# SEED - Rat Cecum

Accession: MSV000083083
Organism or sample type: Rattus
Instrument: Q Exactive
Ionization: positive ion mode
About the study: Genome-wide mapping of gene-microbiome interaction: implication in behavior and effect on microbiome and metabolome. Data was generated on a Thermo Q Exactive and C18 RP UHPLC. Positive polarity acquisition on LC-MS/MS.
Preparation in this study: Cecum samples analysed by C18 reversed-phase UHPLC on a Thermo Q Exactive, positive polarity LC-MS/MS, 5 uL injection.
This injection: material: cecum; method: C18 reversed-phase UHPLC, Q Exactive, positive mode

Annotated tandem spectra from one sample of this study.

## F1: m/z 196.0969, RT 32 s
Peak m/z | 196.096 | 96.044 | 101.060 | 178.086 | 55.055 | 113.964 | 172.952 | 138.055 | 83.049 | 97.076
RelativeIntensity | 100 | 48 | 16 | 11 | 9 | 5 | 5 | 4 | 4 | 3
ion | C10H14NO3+ precursor | C5H6NO+ loss of C5H8O2 | C5H9O2+ loss of C5H5NO | C10H12NO2+ loss of H2O | C4H7+ loss of C6H7NO3 | - | - | C7H8NO2+ loss of C3H6O | C5H7O+ loss of C5H7NO2 | -
Composition C10H14NO3+; not identified further. (p = 0.97).
Possible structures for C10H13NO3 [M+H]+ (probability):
  5-(4-oxo-1-pyridinyl)pentanoic acid, O=C(O)CCCCn1ccc(=O)cc1: 14%
  O=C([O-])CCCC[n+]1cccc(O)c1 (in silico): 4%
  not listed: 82%

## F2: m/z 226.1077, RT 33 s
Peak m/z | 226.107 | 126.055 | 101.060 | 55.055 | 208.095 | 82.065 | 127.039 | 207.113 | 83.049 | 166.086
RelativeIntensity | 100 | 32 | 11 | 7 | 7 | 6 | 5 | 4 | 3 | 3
ion | C11H16NO4+ precursor | C6H8NO2+ loss of C5H8O2 | C5H9O2+ loss of C6H7NO2 | C4H7+ loss of C7H9NO4 | - | C5H8N+ loss of C6H8O4 | C6H7O3+ loss of C5H9NO | - | C5H7O+ loss of C6H9NO3 | C9H12NO2+ loss of C2H4O2
Likely formula C11H15NO4 ([M+H]+, ion C11H16NO4+). (p = 0.93).
Possible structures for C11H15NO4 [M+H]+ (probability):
  5-(3-hydroxy-2-methyl-4-oxo-1-pyridinyl)pentanoic acid, Cc1c(O)c(=O)ccn1CCCCC(=O)O: 17%
  Cc1cc(O)cc(=O)n1CCCCC(=O)O (in silico): 6%
  not listed: 77%

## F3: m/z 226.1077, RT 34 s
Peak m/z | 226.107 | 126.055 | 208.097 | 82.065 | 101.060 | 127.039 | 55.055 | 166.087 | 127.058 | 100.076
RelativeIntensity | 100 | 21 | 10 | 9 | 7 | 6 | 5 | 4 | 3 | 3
ion | C11H16NO4+ precursor | C6H8NO2+ loss of C5H8O2 | C11H14NO3+ loss of H2O | C5H8N+ loss of C6H8O4 | C5H9O2+ loss of C6H7NO2 | C6H7O3+ loss of C5H9NO | C4H7+ loss of C7H9NO4 | C9H12NO2+ loss of C2H4O2 | - | C5H10NO+ loss of C6H6O3
Composition C11H16NO4+; not identified further. (p = 0.98)

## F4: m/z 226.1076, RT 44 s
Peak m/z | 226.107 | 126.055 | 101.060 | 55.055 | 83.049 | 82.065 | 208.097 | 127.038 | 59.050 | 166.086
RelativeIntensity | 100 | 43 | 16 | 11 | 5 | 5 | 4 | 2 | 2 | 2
ion | C11H16NO4+ precursor | C6H8NO2+ loss of C5H8O2 | C5H9O2+ loss of C6H7NO2 | C4H7+ loss of C7H9NO4 | C5H7O+ loss of C6H9NO3 | C5H8N+ loss of C6H8O4 | C11H14NO3+ loss of H2O | C6H7O3+ loss of C5H9NO | C3H7O+ loss of C8H9NO3 | -
Likely formula C11H15NO4 ([M+H]+, ion C11H16NO4+). (p = 0.95).
Possible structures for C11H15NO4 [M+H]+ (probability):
  5-(3-hydroxy-2-methyl-4-oxo-1-pyridinyl)pentanoic acid, Cc1c(O)c(=O)ccn1CCCCC(=O)O: 17%
  Cc1cc(O)cc(=O)n1CCCCC(=O)O (in silico): 6%
  not listed: 77%

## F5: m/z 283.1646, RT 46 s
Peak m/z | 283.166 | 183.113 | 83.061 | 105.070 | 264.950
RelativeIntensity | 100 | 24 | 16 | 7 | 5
ion | C14H23N2O4+ precursor | C9H15N2O2+ loss of C5H8O2 | C4H7N2+ | C8H9+ loss of C6H14N2O4 | -
Composition C14H23N2O4+; not identified further. Another ion of the same compound would help confirm this. (p = 0.91)

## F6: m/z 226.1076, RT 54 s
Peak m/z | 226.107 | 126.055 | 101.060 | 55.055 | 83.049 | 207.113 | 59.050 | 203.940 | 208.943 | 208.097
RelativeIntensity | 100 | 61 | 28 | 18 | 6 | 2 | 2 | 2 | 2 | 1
ion | C11H16NO4+ precursor | C6H8NO2+ loss of C5H8O2 | C5H9O2+ loss of C6H7NO2 | C4H7+ loss of C7H9NO4 | C5H7O+ loss of C6H9NO3 | - | - | - | - | -
Best ion formula, uncertain: C11H16NO4+. (p = 0.63).
Possible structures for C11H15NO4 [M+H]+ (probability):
  5-(3-hydroxy-2-methyl-4-oxo-1-pyridinyl)pentanoic acid, Cc1c(O)c(=O)ccn1CCCCC(=O)O: 35%
  not listed: 65%

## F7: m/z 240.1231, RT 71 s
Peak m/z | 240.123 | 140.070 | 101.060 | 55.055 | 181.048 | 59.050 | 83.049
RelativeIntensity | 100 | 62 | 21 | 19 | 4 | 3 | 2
ion | C12H18NO4+ precursor | C7H10NO2+ loss of C5H8O2 | C5H9O2+ loss of C7H9NO2 | C4H7+ loss of C8H11NO4 | - | C3H7O+ loss of C9H11NO3 | -
Composition C12H18NO4+; not identified further. (p = 0.99).
Possible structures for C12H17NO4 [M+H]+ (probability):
  CCc1c(O)c(=O)ccn1CCCCC(=O)O (in silico): 17%
  not listed: 83%

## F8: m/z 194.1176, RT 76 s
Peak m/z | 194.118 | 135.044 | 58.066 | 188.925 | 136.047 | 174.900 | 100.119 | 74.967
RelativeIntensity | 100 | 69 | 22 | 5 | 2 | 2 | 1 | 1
ion | C11H16NO2+ precursor | C8H7O2+ loss of C3H9N | C3H8N+ loss of C8H8O2 | - | - | - | - | -
Composition C11H16NO2+; not identified further. (p = 1.00).
Possible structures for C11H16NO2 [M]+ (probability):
  (4-carboxyphenyl)methyl-trimethylazanium, C[N+](C)(C)Cc1ccc(C(=O)O)cc1: 31%
  (3-carboxyphenyl)methyl-trimethylazanium, C[N+](C)(C)Cc1cccc(C(=O)O)c1: 5%
  not listed: 64%

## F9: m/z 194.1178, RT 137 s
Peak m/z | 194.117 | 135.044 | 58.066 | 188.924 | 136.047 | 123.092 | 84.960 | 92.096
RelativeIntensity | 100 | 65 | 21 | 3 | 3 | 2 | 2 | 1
ion | C11H16NO2+ precursor | C8H7O2+ loss of C3H9N | C3H8N+ loss of C8H8O2 | - | - | - | - | -
Composition C11H16NO2+; not identified further. (p = 1.00).
Possible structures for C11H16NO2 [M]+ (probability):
  (4-carboxyphenyl)methyl-trimethylazanium, C[N+](C)(C)Cc1ccc(C(=O)O)cc1: 31%
  (3-carboxyphenyl)methyl-trimethylazanium, C[N+](C)(C)Cc1cccc(C(=O)O)c1: 5%
  not listed: 64%

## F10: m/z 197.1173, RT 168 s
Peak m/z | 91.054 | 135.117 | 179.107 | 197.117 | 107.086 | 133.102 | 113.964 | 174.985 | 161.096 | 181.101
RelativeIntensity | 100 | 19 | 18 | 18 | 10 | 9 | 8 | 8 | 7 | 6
ion | C7H7+ loss of C4H10O3 | C10H15+ loss of CH2O3 | C11H15O2+ loss of H2O | C11H17O3+ precursor | C8H11+ loss of C3H6O3 | C10H13+ loss of CH2O2 + H2O | - | - | C11H13O+ loss of 2 H2O | -
Composition C11H17O3+; not identified further. (p = 1.00)

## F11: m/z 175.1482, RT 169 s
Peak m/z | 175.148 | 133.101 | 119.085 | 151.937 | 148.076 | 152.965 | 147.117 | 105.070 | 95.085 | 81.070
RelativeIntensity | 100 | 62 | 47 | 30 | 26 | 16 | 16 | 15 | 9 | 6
ion | C13H19+ precursor | C10H13+ loss of C3H6 | C9H11+ loss of C4H8 | - | - | - | C11H15+ loss of C2H4 | C8H9+ loss of C5H10 | C7H11+ loss of C6H8 | C6H9+ loss of C7H10
Composition C13H19+; not identified further. (p = 1.00)

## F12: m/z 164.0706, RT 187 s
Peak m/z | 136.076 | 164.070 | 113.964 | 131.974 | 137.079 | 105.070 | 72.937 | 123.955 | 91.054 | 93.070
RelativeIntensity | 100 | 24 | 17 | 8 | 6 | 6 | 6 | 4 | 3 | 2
ion | C8H10NO+ loss of CO | C9H10NO2+ precursor | - | - | - | C8H9+ loss of CHNO2 | - | - | - | -
Composition C9H10NO2+; not identified further. (p = 0.98).
Possible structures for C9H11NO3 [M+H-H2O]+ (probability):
  Tyrosine, NC(Cc1ccc(O)cc1)C(=O)O: 15%
  2-(2-imino-6-oxocyclohexylidene)propanoic acid, CC(C(=O)O)=C1C(=N)CCCC1=O: 5%
  CC(=O)c1c(CO)cnc(C)c1O: 4%
  3-Hydroxyphenylalanine, NC(Cc1cccc(O)c1)C(=O)O: 3%
  not listed: 73%

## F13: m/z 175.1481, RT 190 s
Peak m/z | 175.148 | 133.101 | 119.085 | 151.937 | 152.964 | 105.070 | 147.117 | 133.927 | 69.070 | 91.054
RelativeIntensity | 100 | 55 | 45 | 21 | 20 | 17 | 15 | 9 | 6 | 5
ion | C13H19+ precursor | C10H13+ loss of C3H6 | C9H11+ loss of C4H8 | - | - | C8H9+ loss of C5H10 | C11H15+ loss of C2H4 | - | C5H9+ loss of C8H10 | C7H7+ loss of C6H12
Composition C13H19+; not identified further. (p = 1.00)

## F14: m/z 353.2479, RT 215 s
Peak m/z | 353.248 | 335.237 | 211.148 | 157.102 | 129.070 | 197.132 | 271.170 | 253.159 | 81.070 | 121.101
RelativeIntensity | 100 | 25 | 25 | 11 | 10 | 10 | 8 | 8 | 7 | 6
ion | C24H33O2+ precursor | C24H31O+ loss of H2O | C16H19+ loss of C8H14O2 | C12H13+ loss of C12H20O2 | C10H9+ | C15H17+ loss of C9H16O2 | - | C18H21O+ loss of C6H12O | C6H9+ | C9H13+
Best ion formula, uncertain: C24H33O2+. Likely class: Steroids and steroid derivatives. (p = 0.78)

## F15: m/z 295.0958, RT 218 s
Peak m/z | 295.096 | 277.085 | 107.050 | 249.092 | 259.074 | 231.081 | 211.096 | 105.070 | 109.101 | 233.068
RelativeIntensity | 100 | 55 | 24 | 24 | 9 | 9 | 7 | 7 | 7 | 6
ion | C18H15O4+ precursor | C18H13O3+ loss of H2O | C7H7O+ loss of C11H8O3 | - | C18H11O2+ loss of 2 H2O | C17H11O+ loss of CH2O2 + H2O | - | C8H9+ loss of C10H6O4 | - | -
Composition C18H15O4+; not identified further. (p = 0.99)

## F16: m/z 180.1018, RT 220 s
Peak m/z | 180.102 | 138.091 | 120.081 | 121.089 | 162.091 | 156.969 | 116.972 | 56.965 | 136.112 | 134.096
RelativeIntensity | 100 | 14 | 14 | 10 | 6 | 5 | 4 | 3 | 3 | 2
ion | C10H14NO2+ precursor | C8H12NO+ loss of C2H2O | C8H10N+ loss of C2H4O2 | C8H11N+• | C10H12NO+ loss of H2O | - | - | - | C9H14N+ loss of CO2 | C9H12N+ loss of CH2O2
Composition C10H14NO2+; not identified further. (p = 0.99)

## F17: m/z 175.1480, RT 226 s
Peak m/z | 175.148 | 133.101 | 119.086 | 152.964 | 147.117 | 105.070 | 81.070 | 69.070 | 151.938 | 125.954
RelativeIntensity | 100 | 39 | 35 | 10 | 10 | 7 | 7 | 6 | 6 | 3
ion | C13H19+ precursor | C10H13+ loss of C3H6 | C9H11+ loss of C4H8 | - | C11H15+ loss of C2H4 | C8H9+ loss of C5H10 | C6H9+ loss of C7H10 | C5H9+ loss of C8H10 | - | -
Composition C13H19+; not identified further. (p = 1.00)

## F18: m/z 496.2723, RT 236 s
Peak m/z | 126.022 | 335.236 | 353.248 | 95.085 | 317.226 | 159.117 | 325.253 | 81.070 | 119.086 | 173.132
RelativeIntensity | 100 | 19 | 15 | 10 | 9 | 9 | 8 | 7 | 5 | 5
ion | C2H8NO3S+ | C24H31O+ loss of C2H11NO5S | C24H33O2+ loss of C2H9NO4S | C7H11+ | - | C12H15+ | C23H33O+ loss of C3H9NO5S | C6H9+ | C9H11+ | C13H17+
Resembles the [M+H-2H2O]+ spectrum of taurohyocholic acid (CC(CCC(=O)NCCS(=O)(=O)O)C1CCC2C3C(O)C(O)C4CC(O)CCC4(C)C3CCC12C, m/z 480.2778); the precursor differs by +O. (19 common, 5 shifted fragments) That gives C26H42NO6S+. Treat the relationship as a lead only.

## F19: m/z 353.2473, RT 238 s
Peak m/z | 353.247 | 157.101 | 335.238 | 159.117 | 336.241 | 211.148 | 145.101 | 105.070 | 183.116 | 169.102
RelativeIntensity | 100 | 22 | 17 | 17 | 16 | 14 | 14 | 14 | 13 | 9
ion | C24H33O2+ precursor | C12H13+ loss of C12H20O2 | C24H31O+ loss of H2O | C12H15+ loss of C12H18O2 | - | C16H19+ loss of C8H14O2 | C11H13+ | C8H9+ | C14H15+ loss of C10H18O2 | C13H13+ loss of C11H20O2
Composition C24H33O2+; not identified further. Likely class: Steroids and steroid derivatives. (p = 0.99)

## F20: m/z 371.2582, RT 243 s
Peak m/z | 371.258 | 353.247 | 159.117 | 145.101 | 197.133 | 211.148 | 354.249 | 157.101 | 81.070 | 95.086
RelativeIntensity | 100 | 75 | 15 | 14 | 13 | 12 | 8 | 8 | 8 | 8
ion | C24H35O3+ precursor | C24H33O2+ loss of H2O | C12H15+ | C11H13+ | C15H17+ loss of C9H18O3 | C16H19+ loss of C8H16O3 | - | C12H13+ | - | C7H11+
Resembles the [M+H-2H2O]+ spectrum of Cygnocholic acid (CC(CCC(=O)O)C1CC(O)C2C3C(O)CC4CC(O)CCC4(C)C3CCC12C, m/z 373.2737); the precursor differs by -H2. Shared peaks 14, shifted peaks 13. That gives C24H35O3+. The link is tentative.

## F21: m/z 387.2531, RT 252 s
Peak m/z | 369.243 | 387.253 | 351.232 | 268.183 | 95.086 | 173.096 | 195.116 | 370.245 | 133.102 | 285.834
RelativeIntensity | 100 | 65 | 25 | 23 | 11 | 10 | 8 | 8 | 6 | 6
ion | C24H33O3+ loss of H2O | C24H35O4+ precursor | C24H31O2+ loss of 2 H2O | - | C7H11+ | C12H13O+ | C15H15+ loss of C9H20O4 | - | C10H13+ | -
Composition C24H35O4+; not identified further. Likely class: Steroids and steroid derivatives. (p = 1.00)

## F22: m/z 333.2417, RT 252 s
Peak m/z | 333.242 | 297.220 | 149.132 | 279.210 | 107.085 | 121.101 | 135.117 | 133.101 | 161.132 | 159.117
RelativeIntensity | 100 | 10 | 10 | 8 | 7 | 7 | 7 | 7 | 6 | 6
ion | C21H33O3+ precursor | C21H29O+ loss of 2 H2O | C11H17+ loss of C10H16O3 | C21H27+ loss of 3 H2O | C8H11+ | C9H13+ | C10H15+ loss of C11H18O3 | C10H13+ | C12H17+ loss of C9H16O3 | C12H15+ loss of C9H18O3
Likely formula C21H32O3 ([M+H]+, ion C21H33O3+). (p = 0.91).
Possible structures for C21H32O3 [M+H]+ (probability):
  CC12CCC3C(CCC4CC(O)CCC43C)C1CC=C2C(=O)CO (in silico): 10%
  Alfaxalone, CC(=O)C1CCC2C3CCC4CC(O)CCC4(C)C3C(=O)CC12C: 7%
  CC(=O)C1=CC(O)C2C3CCC4CC(O)CCC4(C)C3CCC12C: 6%
  CC(=O)C1CC2C3CCC4CC(O)CCC4(C)C3CCC2(C)C1=O: 4%
  CC(=O)C12OC1CC1C3CCC4CC(O)CCC4(C)C3CCC12C: 3%
  not listed: 70%

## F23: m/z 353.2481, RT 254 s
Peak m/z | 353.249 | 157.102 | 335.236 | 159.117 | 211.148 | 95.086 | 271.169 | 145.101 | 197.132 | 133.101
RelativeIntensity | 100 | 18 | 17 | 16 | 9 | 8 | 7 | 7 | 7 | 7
ion | C24H33O2+ precursor | C12H13+ loss of C12H20O2 | C24H31O+ loss of H2O | C12H15+ loss of C12H18O2 | C16H19+ loss of C8H14O2 | C7H11+ | C18H23O2+ loss of C6H10 | C11H13+ | C15H17+ loss of C9H16O2 | C10H13+
Composition C24H33O2+; not identified further. Likely class: Steroids and steroid derivatives. (p = 0.99)

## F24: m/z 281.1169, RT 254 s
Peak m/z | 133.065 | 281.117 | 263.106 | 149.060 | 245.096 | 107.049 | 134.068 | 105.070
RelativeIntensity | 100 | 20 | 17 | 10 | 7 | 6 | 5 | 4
ion | C9H9O+ loss of C9H8O2 | C18H17O3+ precursor | C18H15O2+ loss of H2O | C9H9O2+ loss of C9H8O | C18H13O+ loss of 2 H2O | C7H7O+ loss of C11H10O2 | - | -
Composition C18H17O3+; not identified further. Likely class: Furanoid lignans. (p = 0.98).
Possible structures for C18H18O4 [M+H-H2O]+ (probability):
  Enterolactone, O=C1OCC(Cc2cccc(O)c2)C1Cc1cccc(O)c1: 30%
  not listed: 70%

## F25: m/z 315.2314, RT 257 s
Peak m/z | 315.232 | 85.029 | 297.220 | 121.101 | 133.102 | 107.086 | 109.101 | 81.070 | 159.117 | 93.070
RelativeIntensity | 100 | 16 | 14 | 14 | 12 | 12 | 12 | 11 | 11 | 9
ion | C21H31O2+ precursor | C4H5O2+ | C21H29O+ loss of H2O | C9H13+ loss of C12H18O2 | C10H13+ loss of C11H18O2 | C8H11+ | C8H13+ | C6H9+ | C12H15+ loss of C9H16O2 | C7H9+
Composition C21H31O2+; not identified further. Likely class: Steroids and steroid derivatives. (p = 1.00)

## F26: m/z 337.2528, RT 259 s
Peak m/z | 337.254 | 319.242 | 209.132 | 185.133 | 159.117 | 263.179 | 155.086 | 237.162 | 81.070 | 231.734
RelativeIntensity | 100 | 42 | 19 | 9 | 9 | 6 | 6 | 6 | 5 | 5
ion | C24H33O+ precursor | C24H31+ loss of H2O | C16H17+ loss of C8H16O | C14H17+ loss of C10H16O | C12H15+ loss of C12H18O | C20H23+ loss of C4H10O | C12H11+ loss of C12H22O | - | C6H9+ | -
Best ion formula, uncertain: C24H33O+. May be an in-source fragment. (p = 0.79)

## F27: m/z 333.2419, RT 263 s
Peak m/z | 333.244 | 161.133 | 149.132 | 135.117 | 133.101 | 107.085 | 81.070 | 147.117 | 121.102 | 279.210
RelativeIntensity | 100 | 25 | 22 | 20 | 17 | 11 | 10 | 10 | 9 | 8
ion | C21H33O3+ precursor | C12H17+ loss of C9H16O3 | C11H17+ loss of C10H16O3 | C10H15+ loss of C11H18O3 | C10H13+ | C8H11+ | C6H9+ | C11H15+ loss of C10H18O3 | C9H13+ | C21H27+ loss of 3 H2O
Composition C21H33O3+; not identified further. (p = 1.00)

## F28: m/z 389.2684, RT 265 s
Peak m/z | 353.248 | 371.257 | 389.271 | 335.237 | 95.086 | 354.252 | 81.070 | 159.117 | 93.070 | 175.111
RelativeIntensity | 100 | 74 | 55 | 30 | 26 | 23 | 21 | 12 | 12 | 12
ion | C24H33O2+ loss of 2 H2O | C24H35O3+ loss of H2O | C24H37O4+ precursor | C24H31O+ loss of 3 H2O | C7H11+ | - | C6H9+ | C12H15+ | C7H9+ | C12H15O+
Composition C24H37O4+; not identified further. Likely class: Steroids and steroid derivatives. (p = 1.00)

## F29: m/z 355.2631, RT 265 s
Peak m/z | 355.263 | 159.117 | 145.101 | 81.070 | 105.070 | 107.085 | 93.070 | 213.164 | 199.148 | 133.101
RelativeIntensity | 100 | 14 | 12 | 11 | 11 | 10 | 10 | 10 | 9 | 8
ion | C24H35O2+ precursor | C12H15+ loss of C12H20O2 | C11H13+ | C6H9+ | C8H9+ | C8H11+ | C7H9+ | C16H21+ loss of C8H14O2 | C15H19+ loss of C9H16O2 | C10H13+
Composition C24H35O2+; not identified further. Likely class: Steroids and steroid derivatives. May be an in-source fragment. (p = 1.00)

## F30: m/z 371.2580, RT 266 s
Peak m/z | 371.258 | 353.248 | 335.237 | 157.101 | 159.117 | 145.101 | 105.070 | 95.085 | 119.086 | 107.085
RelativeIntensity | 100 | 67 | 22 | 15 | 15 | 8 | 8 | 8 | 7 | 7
ion | C24H35O3+ precursor | C24H33O2+ loss of H2O | C24H31O+ loss of 2 H2O | C12H13+ | C12H15+ | C11H13+ | C8H9+ | C7H11+ | C9H11+ | C8H11+
Composition C24H35O3+; not identified further. Likely class: Steroids and steroid derivatives. (p = 1.00)

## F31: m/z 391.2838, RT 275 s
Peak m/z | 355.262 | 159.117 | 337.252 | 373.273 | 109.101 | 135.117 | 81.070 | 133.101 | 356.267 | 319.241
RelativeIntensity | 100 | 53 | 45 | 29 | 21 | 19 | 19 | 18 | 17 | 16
ion | C24H35O2+ loss of 2 H2O | C12H15+ | C24H33O+ loss of 3 H2O | C24H37O3+ loss of H2O | C8H13+ | C10H15+ | C6H9+ | C10H13+ | - | C24H31+ loss of H8O4
Composition C24H39O4+; not identified further. (p = 1.00)

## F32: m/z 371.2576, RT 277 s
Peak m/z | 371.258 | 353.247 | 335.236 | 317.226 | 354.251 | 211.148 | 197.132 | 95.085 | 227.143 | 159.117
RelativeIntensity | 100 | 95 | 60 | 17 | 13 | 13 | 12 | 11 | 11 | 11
ion | C24H35O3+ precursor | C24H33O2+ loss of H2O | C24H31O+ loss of 2 H2O | C24H29+ loss of 3 H2O | - | C16H19+ loss of C8H16O3 | C15H17+ loss of C9H18O3 | C7H11+ | C16H19O+ loss of C8H16O2 | C12H15+
Composition C24H35O3+; not identified further. Likely class: Steroids and steroid derivatives. (p = 1.00)

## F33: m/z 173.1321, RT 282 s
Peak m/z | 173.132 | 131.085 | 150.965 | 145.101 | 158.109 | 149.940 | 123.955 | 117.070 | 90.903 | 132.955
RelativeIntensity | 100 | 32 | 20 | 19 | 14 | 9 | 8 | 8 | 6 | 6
ion | C13H17+ precursor | C10H11+ loss of C3H6 | - | C11H13+ loss of C2H4 | C12H14+• | - | - | C9H9+ loss of C4H8 | - | -
Composition C13H17+; not identified further. (p = 0.97)

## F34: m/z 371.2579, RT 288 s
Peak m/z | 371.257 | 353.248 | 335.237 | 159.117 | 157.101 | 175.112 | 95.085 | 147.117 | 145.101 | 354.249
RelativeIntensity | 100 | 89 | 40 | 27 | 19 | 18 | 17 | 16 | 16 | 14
ion | C24H35O3+ precursor | C24H33O2+ loss of H2O | C24H31O+ loss of 2 H2O | C12H15+ | C12H13+ | C12H15O+ loss of C12H20O2 | C7H11+ | C11H15+ | C11H13+ | -
Composition C24H35O3+; not identified further. Likely class: Steroids and steroid derivatives. (p = 1.00)

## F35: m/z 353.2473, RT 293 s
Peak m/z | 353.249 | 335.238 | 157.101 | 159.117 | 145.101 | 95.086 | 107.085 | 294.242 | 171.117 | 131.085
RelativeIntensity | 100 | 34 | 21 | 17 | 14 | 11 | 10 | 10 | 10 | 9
ion | C24H33O2+ precursor | C24H31O+ loss of H2O | C12H13+ loss of C12H20O2 | C12H15+ loss of C12H18O2 | C11H13+ | C7H11+ | C8H11+ | - | C13H15+ loss of C11H18O2 | C10H11+
Composition C24H33O2+; not identified further. (p = 0.99)

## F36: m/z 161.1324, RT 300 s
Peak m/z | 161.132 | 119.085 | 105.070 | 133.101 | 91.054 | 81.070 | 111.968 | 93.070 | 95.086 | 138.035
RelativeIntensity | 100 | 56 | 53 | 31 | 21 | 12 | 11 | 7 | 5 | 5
ion | C12H17+ precursor | C9H11+ loss of C3H6 | C8H9+ loss of C4H8 | C10H13+ loss of C2H4 | C7H7+ loss of C5H10 | C6H9+ loss of C6H8 | - | C7H9+ loss of C5H8 | C7H11+ loss of C5H6 | -
Composition C12H17+; not identified further. (p = 0.99)

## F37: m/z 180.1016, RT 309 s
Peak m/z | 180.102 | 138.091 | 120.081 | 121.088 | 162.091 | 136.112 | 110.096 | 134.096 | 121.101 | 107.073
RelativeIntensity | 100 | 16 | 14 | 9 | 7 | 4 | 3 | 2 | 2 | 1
ion | C10H14NO2+ precursor | C8H12NO+ loss of C2H2O | C8H10N+ loss of C2H4O2 | C8H11N+• | C10H12NO+ loss of H2O | C9H14N+ loss of CO2 | C7H12N+ loss of C3H2O2 | C9H12N+ loss of CH2O2 | C9H13+ loss of CHNO2 | -
Composition C10H14NO2+; not identified further. (p = 0.99)

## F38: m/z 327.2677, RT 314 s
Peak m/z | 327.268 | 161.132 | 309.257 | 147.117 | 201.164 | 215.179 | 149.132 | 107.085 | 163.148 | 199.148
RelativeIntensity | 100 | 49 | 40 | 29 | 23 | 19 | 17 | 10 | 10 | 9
ion | C23H35O+ precursor | C12H17+ loss of C11H18O | C23H33+ loss of H2O | C11H15+ loss of C12H20O | C15H21+ loss of C8H14O | C16H23+ loss of C7H12O | C11H17+ loss of C12H18O | C8H11+ | C12H19+ loss of C11H16O | C15H19+ loss of C8H16O
Composition C23H35O+; not identified further. Likely class: Steroids and steroid derivatives. (p = 1.00)
